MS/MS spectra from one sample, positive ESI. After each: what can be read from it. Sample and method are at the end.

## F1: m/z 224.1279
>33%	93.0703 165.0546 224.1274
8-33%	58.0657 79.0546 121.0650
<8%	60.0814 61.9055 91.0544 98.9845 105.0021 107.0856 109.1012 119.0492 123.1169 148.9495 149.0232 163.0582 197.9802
Composition C12H18NO3+; not identified further. (p = 1.00). Eluted at 4.8 min.
Peak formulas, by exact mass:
- 58.0657 = C3H8N+
- 60.0814 = C3H10N+
- 79.0546 = C6H7+
- 91.0544 = C7H7+
- 93.0703 = C7H9+
- 107.0856 = C8H11+
- 109.1012 = C8H13+
- 119.0492 = C8H7O+
- 121.0650 = C8H9O+
- 123.1169 = C9H15+
- 165.0546 = C9H9O3+
- 224.1274 = C12H18NO3+ precursor
Possible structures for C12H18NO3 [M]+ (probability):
- tyrosine betaine, C[N+](C)(C)C(Cc1ccc(O)cc1)C(=O)O, p=0.10
- C[N+](C)(C)CC(OC(=O)O)c1ccccc1 (in silico), p=0.05
- none of these, p=0.85

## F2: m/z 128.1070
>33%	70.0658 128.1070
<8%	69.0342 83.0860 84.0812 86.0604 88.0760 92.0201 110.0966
Composition C7H14NO+; not identified further. (p = 0.99). Eluted at 4.8 min.
Peak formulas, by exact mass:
- 70.0658 = C4H8N+
- 84.0812 = C5H10N+
- 88.0760 = C4H10NO+
- 128.1070 = C7H14NO+ precursor

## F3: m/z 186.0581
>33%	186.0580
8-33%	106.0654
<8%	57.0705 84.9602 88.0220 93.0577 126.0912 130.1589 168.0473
Tentative composition C8H12NO2S+. (p = 0.62). Eluted at 4.6 min.
Peak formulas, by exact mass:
- 57.0705 = C4H9+
- 88.0220 = C3H6NS+
- 93.0577 = C6H7N+•
- 106.0654 = C7H8N+
- 168.0473 = C8H10NOS+
- 186.0580 = C8H12NO2S+ precursor

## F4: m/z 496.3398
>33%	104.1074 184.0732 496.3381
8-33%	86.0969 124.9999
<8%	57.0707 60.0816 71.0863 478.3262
LPC 16:0, C24H50NO7P, [M+H]+; lysophosphatidylcholine by its class-specific fragments. Eluted at 4.7 min.
Peak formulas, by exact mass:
- 60.0816 = C3H10N+
- 86.0969 = C5H12N+
- 104.1074 = C5H14NO+
- 124.9999 = C2H6O4P+
- 184.0732 = C5H15NO4P+
- 496.3381 = C24H51NO7P+ precursor

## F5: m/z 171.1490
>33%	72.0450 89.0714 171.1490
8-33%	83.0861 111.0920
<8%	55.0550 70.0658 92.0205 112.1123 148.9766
C9H19N2O+; most likely C9H18N2O as [M+H]+. No structure assigned. (p = 0.92). Eluted at 4.7 min.
Peak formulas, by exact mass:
- 70.0658 = C4H8N+
- 72.0450 = C3H6NO+
- 83.0861 = C6H11+
- 89.0714 = C3H9N2O+
- 111.0920 = C6H11N2+
- 171.1490 = C9H19N2O+ precursor
Possible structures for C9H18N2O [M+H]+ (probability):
- 3-Cyclohexyl-1,1-dimethylurea, CN(C)C(=O)NC1CCCCC1, p=0.28
- none of these, p=0.72

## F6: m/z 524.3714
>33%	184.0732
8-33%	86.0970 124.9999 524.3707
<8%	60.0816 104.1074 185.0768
Lipid: LPC 18:0 (C26H54NO7P, [M+H]+). Eluted at 4.6 min.
Peak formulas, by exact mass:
- 86.0970 = C5H12N+
- 124.9999 = C2H6O4P+
- 184.0732 = C5H15NO4P+
- 524.3707 = C26H55NO7P+ precursor

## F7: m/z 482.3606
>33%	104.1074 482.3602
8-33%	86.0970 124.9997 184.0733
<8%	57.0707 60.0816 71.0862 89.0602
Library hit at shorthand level: LPC O-16:0 | C24H52NO6P | [M+H]+. Belongs to ether lysophosphatidylcholine. Eluted at 4.6 min.
Peak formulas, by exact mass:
- 57.0707 = C4H9+
- 60.0816 = C3H10N+
- 71.0862 = C5H11+
- 86.0970 = C5H12N+
- 104.1074 = C5H14NO+
- 124.9997 = C2H6O4P+
- 184.0733 = C5H15NO4P+
- 482.3602 = C24H53NO6P+ precursor

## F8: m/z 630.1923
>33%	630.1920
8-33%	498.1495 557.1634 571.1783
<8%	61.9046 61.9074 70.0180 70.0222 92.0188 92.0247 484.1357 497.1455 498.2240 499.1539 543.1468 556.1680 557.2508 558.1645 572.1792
Precursor ion composition C33H26FN9O2P+; no structure assigned. Eluted at 4.7 min.
Peak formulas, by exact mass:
- 557.1634 = C30H22N8O2P+
- 571.1783 = C31H24N8O2P+
- 630.1920 = C33H26FN9O2P+ precursor

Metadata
Sample origin: Homo sapiens
Mass spectrometer: Q-Exactive MS
Study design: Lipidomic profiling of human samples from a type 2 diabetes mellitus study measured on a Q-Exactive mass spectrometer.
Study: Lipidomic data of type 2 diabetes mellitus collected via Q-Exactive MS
Keywords: metabolomics
MassIVE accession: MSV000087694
